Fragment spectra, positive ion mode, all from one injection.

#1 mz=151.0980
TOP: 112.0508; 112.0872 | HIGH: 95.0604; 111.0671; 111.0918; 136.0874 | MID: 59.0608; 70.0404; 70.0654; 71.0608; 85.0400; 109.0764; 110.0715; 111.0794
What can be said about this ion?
Composition C7H11N4+; not identified further. Confidence 0.98. Observed at 644 s.
Assigned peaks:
59.0608 = C2H7N2+ loss of C5H4N2
70.0654 = C4H8N+ loss of C3H3N3
71.0608 = C3H7N2+ loss of C4H4N2
95.0604 = C5H7N2+ loss of C2H4N2
109.0764 = C6H9N2+ loss of CH2N2
110.0715 = C5H8N3+ loss of C2H3N
111.0671 = C4H7N4+ loss of C3H4
111.0918 = C6H11N2+ loss of CN2
112.0872 = C5H10N3+ loss of C2HN

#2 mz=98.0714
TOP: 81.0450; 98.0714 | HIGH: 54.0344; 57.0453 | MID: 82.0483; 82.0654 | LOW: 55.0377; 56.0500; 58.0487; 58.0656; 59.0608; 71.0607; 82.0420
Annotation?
Composition C4H8N3+; not identified further. Confidence 1.00. Observed at 644 s.
Assigned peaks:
54.0344 = C3H4N+ loss of CH4N2
57.0453 = C2H5N2+ loss of C2H3N
81.0450 = C4H5N2+ loss of NH3
98.0714 = C4H8N3+ (precursor)

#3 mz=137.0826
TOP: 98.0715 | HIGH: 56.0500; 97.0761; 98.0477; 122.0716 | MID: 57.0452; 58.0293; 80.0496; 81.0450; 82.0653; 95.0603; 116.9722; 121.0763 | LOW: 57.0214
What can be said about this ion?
Composition C6H9N4+; not identified further. Confidence 0.99. Observed at 644 s.
Assigned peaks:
56.0500 = C3H6N+ loss of C3H3N3
57.0452 = C2H5N2+ loss of C4H4N2
80.0496 = C5H6N+ loss of CH3N3
81.0450 = C4H5N2+ loss of C2H4N2
82.0653 = C5H8N+ loss of CHN3
95.0603 = C5H7N2+ loss of CH2N2
97.0761 = C5H9N2+ loss of CN2
98.0715 = C4H8N3+ loss of C2HN

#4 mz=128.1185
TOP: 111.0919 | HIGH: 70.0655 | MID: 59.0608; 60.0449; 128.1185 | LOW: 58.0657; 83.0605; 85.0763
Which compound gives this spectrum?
Composition C6H14N3+; not identified further. Confidence 1.00. Observed at 645 s.
Assigned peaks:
59.0608 = C2H7N2+ loss of C4H7N
70.0655 = C4H8N+ loss of C2H6N2
83.0605 = C4H7N2+ loss of C2H7N
111.0919 = C6H11N2+ loss of NH3
128.1185 = C6H14N3+ (precursor)
Ranked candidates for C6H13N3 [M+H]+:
(2-methyl-1,4,5,6-tetrahydropyrimidin-6-yl)methanamine, CC1=NCCC(CN)N1 (12%)
3-(3-aminopropylamino)propanenitrile, N#CCCNCCCN (6%)
other (82%)

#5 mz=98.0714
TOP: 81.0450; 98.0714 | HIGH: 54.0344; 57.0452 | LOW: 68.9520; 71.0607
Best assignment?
Composition C4H8N3+; not identified further. Confidence 1.00. Observed at 645 s.
Assigned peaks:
54.0344 = C3H4N+ loss of CH4N2
57.0452 = C2H5N2+ loss of C2H3N
81.0450 = C4H5N2+ loss of NH3
98.0714 = C4H8N3+ (precursor)

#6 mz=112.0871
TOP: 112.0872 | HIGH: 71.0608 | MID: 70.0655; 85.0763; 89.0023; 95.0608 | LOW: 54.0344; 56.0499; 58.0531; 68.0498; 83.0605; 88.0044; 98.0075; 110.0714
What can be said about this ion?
Composition C5H10N3+; not identified further. Confidence 1.00. Observed at 645 s.
Assigned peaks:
54.0344 = C3H4N+ loss of C2H6N2
56.0499 = C3H6N+ loss of C2H4N2
68.0498 = C4H6N+ loss of CH4N2
70.0655 = C4H8N+ loss of CH2N2
71.0608 = C3H7N2+ loss of C2H3N
83.0605 = C4H7N2+ loss of CH3N
85.0763 = C4H9N2+ loss of HCN
95.0608 = C5H7N2+ loss of NH3
112.0872 = C5H10N3+ (precursor)

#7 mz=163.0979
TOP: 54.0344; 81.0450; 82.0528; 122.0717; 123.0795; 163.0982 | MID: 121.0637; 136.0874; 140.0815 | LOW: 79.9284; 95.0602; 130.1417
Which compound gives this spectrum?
Composition C8H11N4+; not identified further. Confidence 1.00. Observed at 645 s.
Assigned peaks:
54.0344 = C3H4N+
81.0450 = C4H5N2+ loss of C4H6N2
95.0602 = C5H7N2+ loss of C3H4N2
121.0637 = C6H7N3+•
122.0717 = C6H8N3+ loss of C2H3N
123.0795 = C6H9N3+•
136.0874 = C7H10N3+ loss of HCN
163.0982 = C8H11N4+ (precursor)

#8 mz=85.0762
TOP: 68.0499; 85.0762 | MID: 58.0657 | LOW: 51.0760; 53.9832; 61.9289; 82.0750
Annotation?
Composition C4H9N2+; not identified further. Confidence 1.00. Observed at 645 s.
Assigned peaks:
58.0657 = C3H8N+ loss of HCN
68.0499 = C4H6N+ loss of NH3
85.0762 = C4H9N2+ (precursor)

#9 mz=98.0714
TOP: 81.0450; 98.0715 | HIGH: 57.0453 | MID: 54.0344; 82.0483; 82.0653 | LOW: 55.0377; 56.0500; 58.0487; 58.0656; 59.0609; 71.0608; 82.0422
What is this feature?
Composition C4H8N3+; not identified further. Confidence 1.00. Observed at 646 s.
Assigned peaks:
54.0344 = C3H4N+ loss of CH4N2
57.0453 = C2H5N2+ loss of C2H3N
81.0450 = C4H5N2+ loss of NH3
98.0715 = C4H8N3+ (precursor)

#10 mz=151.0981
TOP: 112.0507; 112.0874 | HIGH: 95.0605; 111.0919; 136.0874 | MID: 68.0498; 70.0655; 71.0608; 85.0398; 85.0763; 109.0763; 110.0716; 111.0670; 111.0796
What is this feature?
Composition C7H11N4+; not identified further. Confidence 0.98. Observed at 646 s.
Assigned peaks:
68.0498 = C4H6N+ loss of C3H5N3
70.0655 = C4H8N+ loss of C3H3N3
71.0608 = C3H7N2+ loss of C4H4N2
85.0763 = C4H9N2+ loss of C3H2N2
95.0605 = C5H7N2+ loss of C2H4N2
109.0763 = C6H9N2+ loss of CH2N2
110.0716 = C5H8N3+ loss of C2H3N
111.0670 = C4H7N4+ loss of C3H4
111.0919 = C6H11N2+ loss of CN2
112.0874 = C5H10N3+ loss of C2HN

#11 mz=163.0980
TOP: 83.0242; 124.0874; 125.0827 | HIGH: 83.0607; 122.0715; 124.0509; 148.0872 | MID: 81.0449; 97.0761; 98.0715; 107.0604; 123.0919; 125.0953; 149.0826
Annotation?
Composition C8H11N4+; not identified further. Confidence 0.98. Observed at 646 s.
Assigned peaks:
81.0449 = C4H5N2+ loss of C4H6N2
83.0607 = C4H7N2+ loss of C4H4N2
97.0761 = C5H9N2+ loss of C3H2N2
98.0715 = C4H8N3+ loss of C4H3N
107.0604 = C6H7N2+ loss of C2H4N2
122.0715 = C6H8N3+ loss of C2H3N
123.0919 = C7H11N2+ loss of CN2
124.0874 = C6H10N3+ loss of C2HN
125.0827 = C5H9N4+ loss of C3H2
149.0826 = C7H9N4+ loss of CH2

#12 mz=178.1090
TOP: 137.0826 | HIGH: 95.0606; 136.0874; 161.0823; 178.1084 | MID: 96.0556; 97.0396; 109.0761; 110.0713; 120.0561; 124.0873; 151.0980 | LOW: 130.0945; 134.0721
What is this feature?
Composition C8H12N5+; not identified further. Confidence 1.00. Observed at 647 s.
Assigned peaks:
95.0606 = C5H7N2+ loss of C3H5N3
96.0556 = C4H6N3+ loss of C4H6N2
109.0761 = C6H9N2+ loss of C2H3N3
110.0713 = C5H8N3+ loss of C3H4N2
120.0561 = C6H6N3+ loss of C2H6N2
124.0873 = C6H10N3+ loss of C2H2N2
134.0721 = C7H8N3+ loss of CH4N2
136.0874 = C7H10N3+ loss of CH2N2
137.0826 = C6H9N4+ loss of C2H3N
151.0980 = C7H11N4+ loss of HCN
161.0823 = C8H9N4+ loss of NH3
178.1084 = C8H12N5+ (precursor)

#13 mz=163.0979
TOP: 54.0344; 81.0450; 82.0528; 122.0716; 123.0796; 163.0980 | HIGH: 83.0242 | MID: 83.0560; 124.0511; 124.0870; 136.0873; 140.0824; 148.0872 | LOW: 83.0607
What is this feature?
Composition C8H11N4+; not identified further. Confidence 1.00. Observed at 647 s.
Assigned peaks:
54.0344 = C3H4N+
81.0450 = C4H5N2+ loss of C4H6N2
83.0607 = C4H7N2+ loss of C4H4N2
122.0716 = C6H8N3+ loss of C2H3N
123.0796 = C6H9N3+•
124.0870 = C6H10N3+ loss of C2HN
136.0873 = C7H10N3+ loss of HCN
163.0980 = C8H11N4+ (precursor)

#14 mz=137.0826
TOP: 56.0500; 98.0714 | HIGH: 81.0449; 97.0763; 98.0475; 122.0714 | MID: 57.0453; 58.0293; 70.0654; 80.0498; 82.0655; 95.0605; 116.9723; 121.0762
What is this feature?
Composition C6H9N4+; not identified further. Confidence 0.99. Observed at 647 s.
Assigned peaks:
56.0500 = C3H6N+ loss of C3H3N3
57.0453 = C2H5N2+ loss of C4H4N2
70.0654 = C4H8N+ loss of C2HN3
80.0498 = C5H6N+ loss of CH3N3
81.0449 = C4H5N2+ loss of C2H4N2
82.0655 = C5H8N+ loss of CHN3
95.0605 = C5H7N2+ loss of CH2N2
97.0763 = C5H9N2+ loss of CN2
98.0714 = C4H8N3+ loss of C2HN

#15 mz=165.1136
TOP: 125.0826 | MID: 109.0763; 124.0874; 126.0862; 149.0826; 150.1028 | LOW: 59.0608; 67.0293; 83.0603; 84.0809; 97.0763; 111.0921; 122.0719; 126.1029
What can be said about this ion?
Composition C8H13N4+; not identified further. Confidence 0.95. Observed at 647 s.
Assigned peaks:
109.0763 = C6H9N2+ loss of C2H4N2
124.0874 = C6H10N3+ loss of C2H3N
125.0826 = C5H9N4+ loss of C3H4
149.0826 = C7H9N4+ loss of CH4

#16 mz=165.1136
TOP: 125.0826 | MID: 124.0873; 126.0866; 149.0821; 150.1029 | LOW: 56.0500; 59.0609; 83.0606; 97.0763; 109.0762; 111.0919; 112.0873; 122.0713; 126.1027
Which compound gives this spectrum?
Composition C8H13N4+; not identified further. Confidence 0.95. Observed at 647 s.
Assigned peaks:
109.0762 = C6H9N2+ loss of C2H4N2
124.0873 = C6H10N3+ loss of C2H3N
125.0826 = C5H9N4+ loss of C3H4
149.0821 = C7H9N4+ loss of CH4

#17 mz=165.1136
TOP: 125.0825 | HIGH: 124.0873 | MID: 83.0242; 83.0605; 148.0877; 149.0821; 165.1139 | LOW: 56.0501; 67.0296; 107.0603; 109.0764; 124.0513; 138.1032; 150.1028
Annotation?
Composition C8H13N4+; not identified further. Confidence 1.00. Observed at 648 s.
Assigned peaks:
83.0605 = C4H7N2+ loss of C4H6N2
124.0873 = C6H10N3+ loss of C2H3N
125.0825 = C5H9N4+ loss of C3H4
148.0877 = C8H10N3+ loss of NH3
149.0821 = C7H9N4+ loss of CH4
165.1139 = C8H13N4+ (precursor)

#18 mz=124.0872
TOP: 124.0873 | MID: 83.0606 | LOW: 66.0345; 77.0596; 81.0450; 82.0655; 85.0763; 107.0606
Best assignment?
Composition C6H10N3+; not identified further. Confidence 1.00. Observed at 648 s.
Assigned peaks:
66.0345 = C4H4N+ loss of C2H6N2
81.0450 = C4H5N2+ loss of C2H5N
82.0655 = C5H8N+ loss of CH2N2
83.0606 = C4H7N2+ loss of C2H3N
85.0763 = C4H9N2+ loss of C2HN
107.0606 = C6H7N2+ loss of NH3
124.0873 = C6H10N3+ (precursor)

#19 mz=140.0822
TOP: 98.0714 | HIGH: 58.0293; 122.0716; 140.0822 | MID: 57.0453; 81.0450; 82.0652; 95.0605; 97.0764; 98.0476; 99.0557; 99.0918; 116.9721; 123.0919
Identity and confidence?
Composition C6H10N3O+; not identified further. Confidence 0.99. Observed at 648 s.
Assigned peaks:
57.0453 = C2H5N2+ loss of C4H5NO
58.0293 = C2H4NO+ loss of C4H6N2
81.0450 = C4H5N2+ loss of C2H5NO
82.0652 = C5H8N+ loss of CH2N2O
95.0605 = C5H7N2+ loss of CH3NO
97.0764 = C5H9N2+ loss of HNCO
98.0714 = C4H8N3+ loss of C2H2O
99.0557 = C4H7N2O+ loss of C2H3N
122.0716 = C6H8N3+ loss of H2O
140.0822 = C6H10N3O+ (precursor)

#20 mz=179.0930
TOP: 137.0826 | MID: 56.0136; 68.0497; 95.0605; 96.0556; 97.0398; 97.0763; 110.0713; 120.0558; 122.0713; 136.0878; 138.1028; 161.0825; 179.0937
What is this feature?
Composition C8H11N4O+; not identified further. Confidence 0.96. Observed at 648 s.
Assigned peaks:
56.0136 = C2H2NO+
68.0497 = C4H6N+
95.0605 = C5H7N2+ loss of C3H4N2O
96.0556 = C4H6N3+ loss of C4H5NO
97.0398 = C4H5N2O+ loss of C4H6N2
97.0763 = C5H9N2+ loss of C3H2N2O
110.0713 = C5H8N3+ loss of C3H3NO
120.0558 = C6H6N3+ loss of C2H5NO
122.0713 = C6H8N3+ loss of C2H3NO
136.0878 = C7H10N3+ loss of HNCO
137.0826 = C6H9N4+ loss of C2H2O
161.0825 = C8H9N4+ loss of H2O
179.0937 = C8H11N4O+ (precursor)

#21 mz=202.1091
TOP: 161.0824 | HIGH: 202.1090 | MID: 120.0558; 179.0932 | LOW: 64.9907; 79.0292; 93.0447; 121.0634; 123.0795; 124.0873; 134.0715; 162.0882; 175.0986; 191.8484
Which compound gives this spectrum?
Composition C10H12N5+; not identified further. Confidence 1.00. Observed at 648 s.
Assigned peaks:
93.0447 = C5H5N2+
120.0558 = C6H6N3+ loss of C4H6N2
161.0824 = C8H9N4+ loss of C2H3N
202.1090 = C10H12N5+ (precursor)

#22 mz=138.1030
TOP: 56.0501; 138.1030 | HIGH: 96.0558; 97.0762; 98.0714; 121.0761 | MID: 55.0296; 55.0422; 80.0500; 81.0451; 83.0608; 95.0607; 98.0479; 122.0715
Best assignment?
Composition C7H12N3+; not identified further. Confidence 0.99. Observed at 648 s.
Assigned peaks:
55.0296 = C2H3N2+ loss of C5H9N
56.0501 = C3H6N+ loss of C4H6N2
80.0500 = C5H6N+ loss of C2H6N2
81.0451 = C4H5N2+ loss of C3H7N
83.0608 = C4H7N2+ loss of C3H5N
95.0607 = C5H7N2+ loss of C2H5N
96.0558 = C4H6N3+ loss of C3H6
97.0762 = C5H9N2+ loss of C2H3N
98.0714 = C4H8N3+ loss of C3H4
121.0761 = C7H9N2+ loss of NH3
122.0715 = C6H8N3+ loss of CH4
138.1030 = C7H12N3+ (precursor)

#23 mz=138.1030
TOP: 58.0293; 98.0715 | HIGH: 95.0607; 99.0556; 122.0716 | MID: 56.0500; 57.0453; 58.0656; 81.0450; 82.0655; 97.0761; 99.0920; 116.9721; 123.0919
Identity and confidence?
Composition C7H12N3+; not identified further. Confidence 0.99. Observed at 649 s.
Assigned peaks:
56.0500 = C3H6N+ loss of C4H6N2
57.0453 = C2H5N2+ loss of C5H7N
58.0656 = C3H8N+ loss of C4H4N2
81.0450 = C4H5N2+ loss of C3H7N
82.0655 = C5H8N+ loss of C2H4N2
95.0607 = C5H7N2+ loss of C2H5N
97.0761 = C5H9N2+ loss of C2H3N
98.0715 = C4H8N3+ loss of C3H4
99.0920 = C5H11N2+ loss of C2HN
122.0716 = C6H8N3+ loss of CH4

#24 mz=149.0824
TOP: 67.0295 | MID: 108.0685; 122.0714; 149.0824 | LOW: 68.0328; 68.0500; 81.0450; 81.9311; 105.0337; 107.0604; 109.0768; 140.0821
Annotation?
Composition C7H9N4+; not identified further. Confidence 1.00. Observed at 649 s.
Assigned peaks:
67.0295 = C3H3N2+ loss of C4H6N2
108.0685 = C6H8N2+•
122.0714 = C6H8N3+ loss of HCN
149.0824 = C7H9N4+ (precursor)

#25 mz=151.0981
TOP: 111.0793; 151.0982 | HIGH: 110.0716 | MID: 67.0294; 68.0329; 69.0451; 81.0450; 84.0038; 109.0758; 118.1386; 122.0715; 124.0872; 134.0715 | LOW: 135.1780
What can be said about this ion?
Composition C7H11N4+; not identified further. Confidence 1.00. Observed at 649 s.
Assigned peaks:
67.0294 = C3H3N2+ loss of C4H8N2
69.0451 = C3H5N2+ loss of C4H6N2
81.0450 = C4H5N2+ loss of C3H6N2
109.0758 = C6H9N2+ loss of CH2N2
110.0716 = C5H8N3+ loss of C2H3N
122.0715 = C6H8N3+ loss of CH3N
124.0872 = C6H10N3+ loss of HCN
134.0715 = C7H8N3+ loss of NH3
151.0982 = C7H11N4+ (precursor)

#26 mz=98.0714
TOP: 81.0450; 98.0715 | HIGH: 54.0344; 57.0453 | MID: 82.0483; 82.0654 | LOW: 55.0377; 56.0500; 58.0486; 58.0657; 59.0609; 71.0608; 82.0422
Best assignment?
Composition C4H8N3+; not identified further. Confidence 1.00. Observed at 649 s.
Assigned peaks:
54.0344 = C3H4N+ loss of CH4N2
57.0453 = C2H5N2+ loss of C2H3N
81.0450 = C4H5N2+ loss of NH3
98.0715 = C4H8N3+ (precursor)

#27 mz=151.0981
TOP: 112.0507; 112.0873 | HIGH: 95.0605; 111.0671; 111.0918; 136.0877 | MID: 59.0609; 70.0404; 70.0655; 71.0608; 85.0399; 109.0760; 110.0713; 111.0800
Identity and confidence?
Composition C7H11N4+; not identified further. Confidence 0.98. Observed at 649 s.
Assigned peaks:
59.0609 = C2H7N2+ loss of C5H4N2
70.0655 = C4H8N+ loss of C3H3N3
71.0608 = C3H7N2+ loss of C4H4N2
95.0605 = C5H7N2+ loss of C2H4N2
109.0760 = C6H9N2+ loss of CH2N2
110.0713 = C5H8N3+ loss of C2H3N
111.0671 = C4H7N4+ loss of C3H4
111.0918 = C6H11N2+ loss of CN2
112.0873 = C5H10N3+ loss of C2HN

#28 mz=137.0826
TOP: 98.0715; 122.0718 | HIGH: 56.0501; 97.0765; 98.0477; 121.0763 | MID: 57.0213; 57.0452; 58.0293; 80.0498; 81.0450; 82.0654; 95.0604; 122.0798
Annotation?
Composition C6H9N4+; not identified further. Confidence 0.99. Observed at 650 s.
Assigned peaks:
56.0501 = C3H6N+ loss of C3H3N3
57.0452 = C2H5N2+ loss of C4H4N2
80.0498 = C5H6N+ loss of CH3N3
81.0450 = C4H5N2+ loss of C2H4N2
82.0654 = C5H8N+ loss of CHN3
95.0604 = C5H7N2+ loss of CH2N2
97.0765 = C5H9N2+ loss of CN2
98.0715 = C4H8N3+ loss of C2HN

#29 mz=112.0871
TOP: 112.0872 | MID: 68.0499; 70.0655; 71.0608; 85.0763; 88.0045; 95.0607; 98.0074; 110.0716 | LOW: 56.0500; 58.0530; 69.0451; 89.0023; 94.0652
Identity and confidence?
Composition C5H10N3+; not identified further. Confidence 1.00. Observed at 650 s.
Assigned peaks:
56.0500 = C3H6N+ loss of C2H4N2
68.0499 = C4H6N+ loss of CH4N2
69.0451 = C3H5N2+ loss of C2H5N
70.0655 = C4H8N+ loss of CH2N2
71.0608 = C3H7N2+ loss of C2H3N
85.0763 = C4H9N2+ loss of HCN
95.0607 = C5H7N2+ loss of NH3
112.0872 = C5H10N3+ (precursor)

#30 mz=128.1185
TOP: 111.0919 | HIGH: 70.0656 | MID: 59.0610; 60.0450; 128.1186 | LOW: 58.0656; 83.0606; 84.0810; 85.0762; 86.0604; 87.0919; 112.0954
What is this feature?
Composition C6H14N3+; not identified further. Confidence 1.00. Observed at 650 s.
Assigned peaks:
59.0610 = C2H7N2+ loss of C4H7N
70.0656 = C4H8N+ loss of C2H6N2
83.0606 = C4H7N2+ loss of C2H7N
85.0762 = C4H9N2+ loss of C2H5N
111.0919 = C6H11N2+ loss of NH3
128.1186 = C6H14N3+ (precursor)
Ranked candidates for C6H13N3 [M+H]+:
2-(2-methyl-4,5-dihydroimidazol-1-yl)ethanamine, CC1=NCCN1CCN (10%)
other (90%)

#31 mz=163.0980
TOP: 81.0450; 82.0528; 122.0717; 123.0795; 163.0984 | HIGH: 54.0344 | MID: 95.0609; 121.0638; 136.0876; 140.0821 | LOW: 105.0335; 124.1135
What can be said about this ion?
Composition C8H11N4+; not identified further. Confidence 1.00. Observed at 651 s.
Assigned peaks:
54.0344 = C3H4N+
81.0450 = C4H5N2+ loss of C4H6N2
95.0609 = C5H7N2+ loss of C3H4N2
121.0638 = C6H7N3+•
122.0717 = C6H8N3+ loss of C2H3N
123.0795 = C6H9N3+•
136.0876 = C7H10N3+ loss of HCN
163.0984 = C8H11N4+ (precursor)

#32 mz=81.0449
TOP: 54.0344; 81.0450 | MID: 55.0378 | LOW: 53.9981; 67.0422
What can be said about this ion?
Composition C4H5N2+; not identified further. Possibly formed in the source. Confidence 1.00. Observed at 651 s.
Assigned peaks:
54.0344 = C3H4N+ loss of HCN
81.0450 = C4H5N2+ (precursor)

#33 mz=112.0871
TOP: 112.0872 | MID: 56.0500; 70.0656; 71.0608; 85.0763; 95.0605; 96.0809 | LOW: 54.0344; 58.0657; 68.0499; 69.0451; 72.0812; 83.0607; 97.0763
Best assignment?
Composition C5H10N3+; not identified further. Confidence 1.00. Observed at 651 s.
Assigned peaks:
54.0344 = C3H4N+ loss of C2H6N2
56.0500 = C3H6N+ loss of C2H4N2
58.0657 = C3H8N+ loss of C2H2N2
68.0499 = C4H6N+ loss of CH4N2
69.0451 = C3H5N2+ loss of C2H5N
70.0656 = C4H8N+ loss of CH2N2
71.0608 = C3H7N2+ loss of C2H3N
72.0812 = C4H10N+ loss of CN2
83.0607 = C4H7N2+ loss of CH3N
85.0763 = C4H9N2+ loss of HCN
95.0605 = C5H7N2+ loss of NH3
112.0872 = C5H10N3+ (precursor)

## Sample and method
Sample origin: Homo sapiens
Acquired on: Q Exactive
Study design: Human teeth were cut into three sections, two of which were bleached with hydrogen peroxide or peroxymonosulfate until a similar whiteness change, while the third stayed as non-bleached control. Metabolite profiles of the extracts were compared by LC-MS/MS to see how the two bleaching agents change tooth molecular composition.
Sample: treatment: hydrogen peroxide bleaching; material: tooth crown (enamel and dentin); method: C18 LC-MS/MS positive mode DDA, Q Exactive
Data set: phase 3 300 human teeth samples
Keywords: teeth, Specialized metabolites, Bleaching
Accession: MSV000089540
